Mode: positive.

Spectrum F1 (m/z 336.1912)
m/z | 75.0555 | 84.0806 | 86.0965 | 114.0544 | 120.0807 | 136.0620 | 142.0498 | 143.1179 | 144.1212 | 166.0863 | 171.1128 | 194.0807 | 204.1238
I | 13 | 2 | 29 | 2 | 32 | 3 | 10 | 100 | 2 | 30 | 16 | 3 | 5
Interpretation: Likely formula C17H25N3O4 ([M+H]+, ion C17H26N3O4+). RT 174 s.
Peak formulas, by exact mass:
75.0555: C2H7N2O+
86.0965: C5H12N+
120.0807: C8H10N+
142.0498: C6H8NO3+ loss of C11H18N2O
143.1179: C7H15N2O+ loss of C10H11NO3
166.0863: C9H12NO2+ loss of C8H14N2O2
171.1128: C8H15N2O2+ loss of C9H11NO2
204.1238: C9H18NO4+ loss of C8H8N2
Structure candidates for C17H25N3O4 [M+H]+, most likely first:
Gly-Leu-Phe, CC(C)CC(NC(=O)CN)C(=O)NC(Cc1ccccc1)C(=O)O, p=20%
Leu-Gly-Phe, CC(C)CC(N)C(=O)NCC(=O)NC(Cc1ccccc1)C(=O)O, p=5%
Val-Ala-Phe, CC(NC(=O)C(N)C(C)C)C(=O)NC(Cc1ccccc1)C(=O)O, p=4%
not listed, p=71%

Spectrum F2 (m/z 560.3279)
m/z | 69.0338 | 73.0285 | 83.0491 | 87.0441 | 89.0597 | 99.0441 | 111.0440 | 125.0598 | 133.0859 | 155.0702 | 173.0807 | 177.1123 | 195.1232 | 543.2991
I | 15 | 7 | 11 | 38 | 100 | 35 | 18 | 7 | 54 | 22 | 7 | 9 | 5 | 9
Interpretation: Likely formula C24H46O13 ([M+NH4]+, ion C24H50NO13+). RT 171 s.
Peak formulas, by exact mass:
69.0338: C4H5O+
73.0285: C3H5O2+
83.0491: C5H7O+
87.0441: C4H7O2+
89.0597: C4H9O2+
99.0441: C5H7O2+
111.0440: C6H7O2+
125.0598: C7H9O2+
133.0859: C6H13O3+
155.0702: C8H11O3+
173.0807: C8H13O4+
177.1123: C8H17O4+
195.1232: C8H19O5+
543.2991: C24H47O13+ loss of NH3

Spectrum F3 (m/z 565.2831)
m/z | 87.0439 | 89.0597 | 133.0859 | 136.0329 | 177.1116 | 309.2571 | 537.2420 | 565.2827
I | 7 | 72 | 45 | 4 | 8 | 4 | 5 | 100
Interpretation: Likely formula C24H46O13 ([M+Na]+, ion C24H46NaO13+). Another ion of the same compound would help confirm this. RT 171 s.
Peak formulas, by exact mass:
87.0439: C4H7O2+
89.0597: C4H9O2+
133.0859: C6H13O3+
177.1116: C8H17O4+
309.2571: C23H33+
565.2827: precursor

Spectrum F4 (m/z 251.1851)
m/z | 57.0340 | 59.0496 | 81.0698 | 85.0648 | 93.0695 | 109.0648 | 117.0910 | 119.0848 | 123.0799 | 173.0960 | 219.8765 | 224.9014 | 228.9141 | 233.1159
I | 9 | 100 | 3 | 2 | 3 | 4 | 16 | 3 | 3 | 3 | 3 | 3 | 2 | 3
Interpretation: Likely formula C12H26O5 ([M+H]+, ion C12H27O5+). RT 173 s.
Peak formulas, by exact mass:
57.0340: C3H5O+ loss of C9H22O4
59.0496: C3H7O+ loss of C9H20O4
117.0910: C6H13O2+ loss of C6H14O3
Structure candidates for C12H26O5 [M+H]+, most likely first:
Tetrapropylene glycol, CC(O)COC(C)COC(C)COC(C)CO, p=48%
CC(O)COCC(C)OC(C)COCC(C)O, p=5%
1-[2-[2-(2-hydroxypropoxy)propoxy]propoxy]propan-2-ol, CC(O)COCC(C)OCC(C)OCC(C)O, p=4%
CC(O)COC(C)COCC(C)OCC(C)O, p=4%
not listed, p=39%

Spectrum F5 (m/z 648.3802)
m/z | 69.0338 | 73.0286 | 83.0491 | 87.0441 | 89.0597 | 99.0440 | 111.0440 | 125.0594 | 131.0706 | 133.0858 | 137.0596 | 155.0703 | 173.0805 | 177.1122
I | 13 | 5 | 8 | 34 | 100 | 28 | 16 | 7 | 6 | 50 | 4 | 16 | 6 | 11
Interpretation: Likely formula C28H54O15 ([M+NH4]+, ion C28H58NO15+). RT 180 s.
Peak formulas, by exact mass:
69.0338: C4H5O+
73.0286: C3H5O2+
83.0491: C5H7O+
87.0441: C4H7O2+
89.0597: C4H9O2+
99.0440: C5H7O2+
111.0440: C6H7O2+
125.0594: C7H9O2+
131.0706: C6H11O3+
133.0858: C6H13O3+
155.0703: C8H11O3+
173.0805: C8H13O4+
177.1122: C8H17O4+
Structure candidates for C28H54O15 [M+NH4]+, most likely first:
OCCOCCOCCOCCOCCOCCOC1COC2C(OCCOCCOCCOCCOCCO)COC12 (in silico), p=14%
not listed, p=86%

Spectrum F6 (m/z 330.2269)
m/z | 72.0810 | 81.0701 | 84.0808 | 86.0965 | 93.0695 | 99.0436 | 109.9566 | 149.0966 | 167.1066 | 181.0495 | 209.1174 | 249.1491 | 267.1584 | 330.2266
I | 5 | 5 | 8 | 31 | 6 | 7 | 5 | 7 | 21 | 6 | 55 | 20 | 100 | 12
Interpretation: Composition C17H32NO5+; not identified further. Class: Prenol lipids. RT 184 s.
Peak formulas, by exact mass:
81.0701: C6H9+
93.0695: C7H9+
99.0436: C5H7O2+
149.0966: C10H13O+ loss of C7H19NO4
167.1066: C10H15O2+ loss of C7H17NO3
181.0495: C9H9O4+ loss of C8H23NO
249.1491: C15H21O3+ loss of C2H11NO2
267.1584: C15H23O4+ loss of C2H9NO
330.2266: precursor

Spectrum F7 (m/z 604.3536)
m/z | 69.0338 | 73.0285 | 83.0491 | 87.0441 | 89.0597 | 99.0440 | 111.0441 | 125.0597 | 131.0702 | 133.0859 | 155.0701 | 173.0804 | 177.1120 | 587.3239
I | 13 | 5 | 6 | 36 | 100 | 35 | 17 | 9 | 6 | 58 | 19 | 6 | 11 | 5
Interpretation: Likely formula C26H50O14 ([M+NH4]+, ion C26H54NO14+). RT 176 s.
Peak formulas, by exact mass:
69.0338: C4H5O+
73.0285: C3H5O2+
83.0491: C5H7O+
87.0441: C4H7O2+
89.0597: C4H9O2+
99.0440: C5H7O2+
111.0441: C6H7O2+
125.0597: C7H9O2+
131.0702: C6H11O3+
133.0859: C6H13O3+
155.0701: C8H11O3+
173.0804: C8H13O4+
177.1120: C8H17O4+

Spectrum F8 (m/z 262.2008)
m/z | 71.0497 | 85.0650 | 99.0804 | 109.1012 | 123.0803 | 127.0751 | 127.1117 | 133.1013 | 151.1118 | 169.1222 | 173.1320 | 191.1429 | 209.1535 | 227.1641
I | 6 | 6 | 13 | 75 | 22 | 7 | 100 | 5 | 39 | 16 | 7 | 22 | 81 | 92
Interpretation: Likely formula C13H24O4 ([M+NH4]+, ion C13H28NO4+). RT 177 s.
Peak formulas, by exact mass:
71.0497: C4H7O+ loss of C9H21NO3
85.0650: C5H9O+ loss of C8H19NO3
99.0804: C6H11O+ loss of C7H17NO3
109.1012: C8H13+ loss of C5H15NO4
123.0803: C8H11O+ loss of C5H17NO3
127.0751: C7H11O2+ loss of C6H17NO2
127.1117: C8H15O+ loss of C5H13NO3
133.1013: C10H13+ loss of C3H15NO4
151.1118: C10H15O+ loss of C3H13NO3
169.1222: C10H17O2+ loss of C3H11NO2
173.1320: C13H17+ loss of H11NO4
191.1429: C13H19O+ loss of H9NO3
209.1535: C13H21O2+ loss of 2 H2O + NH3
227.1641: C13H23O3+ loss of H2O + NH3
Structure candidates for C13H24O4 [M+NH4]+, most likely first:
CC(=O)CCC(O)C1(C)CCC(C(C)(C)O)O1, p=11%
not listed, p=89%

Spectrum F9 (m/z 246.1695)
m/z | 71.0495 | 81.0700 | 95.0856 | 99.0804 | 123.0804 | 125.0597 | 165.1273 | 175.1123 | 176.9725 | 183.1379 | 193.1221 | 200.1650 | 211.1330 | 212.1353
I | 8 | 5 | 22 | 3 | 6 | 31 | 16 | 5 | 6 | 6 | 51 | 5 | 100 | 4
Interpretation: Composition C12H24NO4+; not identified further. RT 169 s.
Peak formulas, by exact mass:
71.0495: C4H7O+ loss of C8H17NO3
81.0700: C6H9+ loss of C6H15NO4
95.0856: C7H11+ loss of C5H13NO4
123.0804: C8H11O+ loss of C4H13NO3
125.0597: C7H9O2+ loss of C5H15NO2
165.1273: C11H17O+ loss of CH7NO3
175.1123: C12H15O+ loss of H9NO3
183.1379: C11H19O2+ loss of CH5NO2
193.1221: C12H17O2+ loss of 2 H2O + NH3
200.1650: C11H22NO2+ loss of CH2O2
211.1330: C12H19O3+ loss of H2O + NH3

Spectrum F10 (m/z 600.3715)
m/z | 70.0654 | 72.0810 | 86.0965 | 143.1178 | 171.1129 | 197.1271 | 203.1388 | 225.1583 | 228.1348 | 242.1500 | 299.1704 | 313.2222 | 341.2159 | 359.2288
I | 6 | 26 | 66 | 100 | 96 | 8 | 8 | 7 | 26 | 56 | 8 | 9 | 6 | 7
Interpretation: Likely formula C27H49N7O8 ([M+H]+, ion C27H50N7O8+). RT 185 s.
Peak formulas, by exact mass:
70.0654: C4H8N+
72.0810: C4H10N+
86.0965: C5H12N+
143.1178: C7H15N2O+
171.1129: C8H15N2O2+
203.1388: C9H19N2O3+
228.1348: C10H18N3O3+
242.1500: C11H20N3O3+
359.2288: C16H31N4O5+

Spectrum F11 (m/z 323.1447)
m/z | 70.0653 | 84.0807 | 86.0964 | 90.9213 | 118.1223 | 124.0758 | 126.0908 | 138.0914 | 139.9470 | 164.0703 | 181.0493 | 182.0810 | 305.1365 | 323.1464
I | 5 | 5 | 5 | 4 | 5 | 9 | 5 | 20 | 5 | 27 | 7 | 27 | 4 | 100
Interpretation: Formula C12H22N2O8 ([M+H]+), rings plus double bonds: 3. No structure assigned. RT 167 s.
Peak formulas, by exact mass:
70.0653: C4H8N+
84.0807: C5H10N+
86.0964: C5H12N+
118.1223: C6H16NO+
124.0758: C7H10NO+ loss of C5H13NO7
126.0908: C7H12NO+ loss of C5H11NO7
138.0914: C8H12NO+ loss of C4H11NO7
164.0703: C9H10NO2+ loss of C3H13NO6
181.0493: C9H9O4+ loss of C3H14N2O4
182.0810: C9H12NO3+ loss of C3H11NO5
323.1464: precursor

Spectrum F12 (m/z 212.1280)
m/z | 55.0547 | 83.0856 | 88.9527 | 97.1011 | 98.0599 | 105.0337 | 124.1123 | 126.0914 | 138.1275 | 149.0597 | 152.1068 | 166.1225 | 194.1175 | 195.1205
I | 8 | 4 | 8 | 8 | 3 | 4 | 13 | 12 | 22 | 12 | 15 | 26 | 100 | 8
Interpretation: Likely formula C11H17NO3 ([M+H]+, ion C11H18NO3+). RT 175 s.
Peak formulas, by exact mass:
55.0547: C4H7+ loss of C7H11NO3
83.0856: C6H11+ loss of C5H7NO3
97.1011: C7H13+ loss of C4H5NO3
105.0337: C7H5O+ loss of C4H13NO2
124.1123: C8H14N+ loss of C3H4O3
126.0914: C7H12NO+ loss of C4H6O2
138.1275: C9H16N+ loss of C2H2O3
149.0597: C9H9O2+ loss of C2H9NO
152.1068: C9H14NO+ loss of C2H4O2
166.1225: C10H16NO+ loss of CH2O2
194.1175: C11H16NO2+ loss of H2O

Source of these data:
Organism: Homo sapiens
Mass spectrometer: Q Exactive
Dilution factor: DF10
Material: feces
Dose: 10 mg feces
Method: C18 RP-UHPLC Q Exactive positive
Study: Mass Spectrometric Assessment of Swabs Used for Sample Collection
